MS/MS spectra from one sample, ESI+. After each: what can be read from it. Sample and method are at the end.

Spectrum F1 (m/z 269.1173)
67.0546 <19> (C5H7+) / 71.0494 <13> (C4H7O+) / 81.0700 <32> (C6H9+) / 83.0858 <12> (C6H11+) / 93.0700 <28> (C7H9+) / 95.0855 <16> (C7H11+) / 99.0804 <13> (C6H11O+) / 107.0491 <12> (C7H7O+) /
107.0856 <29> (C8H11+) / 111.0805 <14> (C7H11O+) / 121.0648 <14> (C8H9O+) / 121.1008 <14> / 149.1326 <15> / 165.1273 <20> / 175.0754 <100> (C11H11O2+ loss of C6H6O) / 251.1064 <46> (C17H15O2+ loss of H2O) /
251.1602 <12> / 269.1159 <65> (precursor)
Ion formula C17H17O3+; adduct and structure open. RT 4.2 min.

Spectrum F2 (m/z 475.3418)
95.0853 <32> (C7H11+) / 107.0855 <46> (C8H11+) / 109.1013 <34> (C8H13+) / 119.0855 <47> (C9H11+) / 121.1012 <34> / 133.1014 <30> (C10H13+) / 135.0806 <33> (C9H11O+) / 145.1012 <26> (C11H13+) /
147.0803 <93> (C10H11O+) / 147.1168 <37> (C11H15+) / 161.1326 <32> (C12H17+) / 193.1217 <25> (C12H17O2+) / 203.1785 <33> (C15H23+) / 219.1381 <24> (C14H19O2+) / 231.1382 <30> (C15H19O2+) / 249.1478 <33> (C15H21O3+) /
267.1588 <78> (C15H23O4+) / 475.3420 <100> (precursor)
Ion formula C29H47O5+; adduct and structure open. RT 4.2 min.

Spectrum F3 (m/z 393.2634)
71.0494 <37> (C4H7O+) / 85.0649 <46> (C5H9O+) / 95.0855 <41> (C7H11+) / 99.0442 <64> (C5H7O2+) / 107.0855 <62> (C8H11+) / 109.0650 <39> (C7H9O+) / 109.1014 <36> (C8H13+) / 121.1014 <48> /
123.0804 <49> (C8H11O+) / 125.0961 <100> (C8H13O+) / 133.1014 <39> (C10H13+) / 135.0806 <44> (C9H11O+) / 137.0962 <42> (C9H13O+) / 145.1012 <39> (C11H13+) / 149.0962 <40> (C10H13O+) / 163.1118 <42> (C11H15O+) /
205.1227 <36> (C13H17O2+) / 393.2646 <73> (precursor)
Ion formula C23H37O5+; adduct and structure open. Another ion of the same compound would help confirm this. RT 4.2 min.

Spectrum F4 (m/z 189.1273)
81.0701 <7> (C6H9+) / 89.0598 <7> / 91.0544 <6> (C7H7+ loss of C6H10O) / 105.0699 <15> (C8H9+ loss of C5H8O) / 107.0854 <5> (C8H11+ loss of C5H6O) / 119.0855 <25> (C9H11+ loss of C4H6O) / 131.0855 <15> (C10H11+ loss of C3H6O) / 133.1013 <16> (C10H13+ loss of C3H4O) /
143.0854 <10> (C11H11+ loss of C2H6O) / 145.1012 <15> (C11H13+ loss of C2H4O) / 147.0804 <11> (C10H11O+ loss of C3H6) / 147.1168 <26> (C11H15+ loss of C2H2O) / 156.0933 <16> (C12H12+•) / 159.1166 <9> (C12H15+ loss of CH2O) / 161.0961 <12> (C11H13O+ loss of C2H4) / 161.1324 <9> (C12H17+ loss of CO) /
171.1167 <47> (C13H15+ loss of H2O) / 189.1273 <100> (precursor)
Ion formula C13H17O+; adduct and structure open. RT 4.2 min.

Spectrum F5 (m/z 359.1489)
55.0547 <47> (C4H7+) / 57.0340 <71> (C3H5O+) / 67.0546 <21> (C5H7+) / 69.0702 <16> (C5H9+) / 79.0544 <45> (C6H7+) / 81.0700 <31> (C6H9+) / 83.0856 <38> (C6H11+) / 97.1012 <99> (C7H13+) /
107.0855 <54> (C8H11+) / 109.1010 <14> (C8H13+) / 125.0961 <100> (C8H13O+) / 137.0597 <20> (C8H9O2+) / 143.1065 <26> (C8H15O2+) / 145.1013 <15> (C11H13+) / 147.1170 <14> (C11H15+) / 161.0600 <30> (C10H9O2+) /
253.0854 <16> (C16H13O3+) / 309.1122 <23> (C19H17O4+ loss of CH6O2)
Ion formula C20H23O6+; adduct and structure open. RT 4.2 min.

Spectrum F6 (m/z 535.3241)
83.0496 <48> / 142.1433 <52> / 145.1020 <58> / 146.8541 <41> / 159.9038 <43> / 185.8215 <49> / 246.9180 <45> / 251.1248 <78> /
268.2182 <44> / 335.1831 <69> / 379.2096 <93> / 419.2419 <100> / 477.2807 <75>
Not annotated. RT 4.2 min.

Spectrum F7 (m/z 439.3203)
81.0701 <37> (C6H9+) / 95.0856 <66> (C7H11+) / 107.0854 <58> (C8H11+) / 119.0855 <64> (C9H11+) / 121.1013 <43> / 145.1012 <72> (C11H13+) / 147.1169 <47> (C11H15+) / 149.1323 <48> (C11H17+) /
159.1168 <54> (C12H15+) / 161.1323 <43> (C12H17+) / 163.1480 <38> (C12H19+) / 173.1328 <56> (C13H17+) / 175.1483 <67> (C13H19+) / 187.1482 <58> (C14H19+) / 189.1638 <83> (C14H21+) / 201.1639 <54> (C15H21+) /
393.3156 <38> (C28H41O+ loss of CH2O2) / 439.3219 <100> (precursor)
Best ion formula, uncertain: C29H43O3+. RT 4.3 min.

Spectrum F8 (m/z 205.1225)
93.0699 <12> (C7H9+) / 105.0699 <13> (C8H9+) / 107.0855 <12> (C8H11+ loss of C5H6O2) / 109.0648 <18> (C7H9O+ loss of C6H8O) / 117.0698 <13> (C9H9+ loss of C4H8O2) / 119.0855 <13> (C9H11+ loss of C4H6O2) / 121.0646 <11> (C8H9O+ loss of C5H8O) / 121.1011 <14> /
135.0805 <12> (C9H11O+ loss of C4H6O) / 145.0649 <22> (C10H9O+ loss of C3H8O) / 145.1011 <38> (C11H13+ loss of C2H4O2) / 147.0801 <12> (C10H11O+ loss of C3H6O) / 159.1168 <24> (C12H15+ loss of CH2O2) / 163.1119 <27> (C11H15O+ loss of C2H2O) / 173.0595 <14> / 187.1119 <19> (C13H15O+ loss of H2O) /
187.1478 <12> / 205.1223 <100> (precursor)
Ion formula C13H17O2+; adduct and structure open. RT 4.3 min.

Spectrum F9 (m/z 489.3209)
81.0701 <9> (C6H9+) / 95.0856 <7> (C7H11+) / 105.0701 <7> (C8H9+) / 109.1012 <9> (C8H13+) / 119.0856 <13> (C9H11+) / 121.1013 <11> / 133.1013 <15> (C10H13+) / 145.1013 <9> (C11H13+) /
147.1170 <9> (C11H15+) / 149.0964 <9> (C10H13O+) / 159.1169 <11> (C12H15+) / 161.1327 <20> (C12H17+) / 163.1124 <9> (C11H15O+) / 175.1474 <7> (C13H19+) / 189.1275 <9> (C13H17O+) / 207.1374 <10> (C13H19O2+) /
219.1736 <8> (C15H23O+) / 489.3212 <100> (precursor)
Best ion formula, uncertain: C29H45O6+. RT 4.3 min.

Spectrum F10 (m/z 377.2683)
69.0338 <16> (C4H5O+) / 71.0494 <25> (C4H7O+) / 95.0854 <19> (C7H11+) / 99.0440 <39> (C5H7O2+) / 107.0853 <30> (C8H11+) / 109.0647 <16> (C7H9O+) / 109.1012 <15> (C8H13+) / 119.0855 <19> (C9H11+) /
121.1012 <17> / 123.0803 <19> (C8H11O+) / 125.0960 <100> (C8H13O+) / 127.1115 <38> (C8H15O+) / 133.1011 <18> (C10H13+) / 147.1166 <19> (C11H15+) / 149.0963 <18> (C10H13O+) / 155.1065 <21> (C9H15O2+) /
163.1117 <19> (C11H15O+) / 209.1173 <25> (C12H17O3+)
Best ion formula, uncertain: C23H37O4+. Another ion of the same compound would help confirm this. RT 4.3 min.

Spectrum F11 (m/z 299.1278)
105.0698 <4> (C8H9+) / 107.0491 <71> (C7H7O+) / 121.0282 <1> (C7H5O2+) / 121.0647 <5> (C8H9O+) / 133.0647 <100> (C9H9O+) / 135.0439 <2> (C8H7O2+) / 145.0647 <7> (C10H9O+) / 149.0597 <8> (C9H9O2+) /
159.0803 <5> (C11H11O+) / 161.0594 <3> (C10H9O2+) / 187.0751 <2> (C12H11O2+) / 233.0960 <1> (C17H13O+ loss of CH6O3) / 235.1116 <8> (C17H15O+ loss of CH2O2 + H2O) / 245.0959 <9> (C18H13O+ loss of 3 H2O) / 248.0826 <3> / 263.1065 <21> (C18H15O2+ loss of 2 H2O) /
281.1169 <14> (C18H17O3+ loss of H2O) / 299.1277 <7> (precursor)
Neutral formula C18H18O4 ([M+H]+); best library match Enterolactone, SMILES O=C1OCC(Cc2cccc(O)c2)C1Cc1cccc(O)c1. (Furanoid lignans). RT 4.3 min.

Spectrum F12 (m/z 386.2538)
93.0699 <18> (C7H9+) / 99.0440 <57> (C5H7O2+) / 107.0855 <16> (C8H11+) / 111.0802 <12> (C7H11O+) / 123.0803 <16> (C8H11O+) / 125.0961 <63> (C8H13O+) / 159.1170 <12> (C12H15+) / 167.1066 <22> (C10H15O2+) /
177.1271 <14> (C12H17O+) / 183.1018 <29> (C10H15O3+) / 189.1272 <33> (C13H17O+) / 195.1013 <15> (C11H15O3+) / 209.1165 <28> (C12H17O3+) / 223.1326 <25> (C13H19O3+) / 293.1737 <20> (C17H25O4+ loss of C3H11NO2) / 315.1955 <36> (C20H27O3+ loss of H9NO3) /
333.2058 <77> (C20H29O4+ loss of 2 H2O + NH3) / 351.2163 <100> (C20H31O5+ loss of H2O + NH3)
Best ion formula, uncertain: C20H36NO6+. RT 4.3 min.

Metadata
Source given for the study: environmental samples
Mass spectrometer: Q Exactive
Method: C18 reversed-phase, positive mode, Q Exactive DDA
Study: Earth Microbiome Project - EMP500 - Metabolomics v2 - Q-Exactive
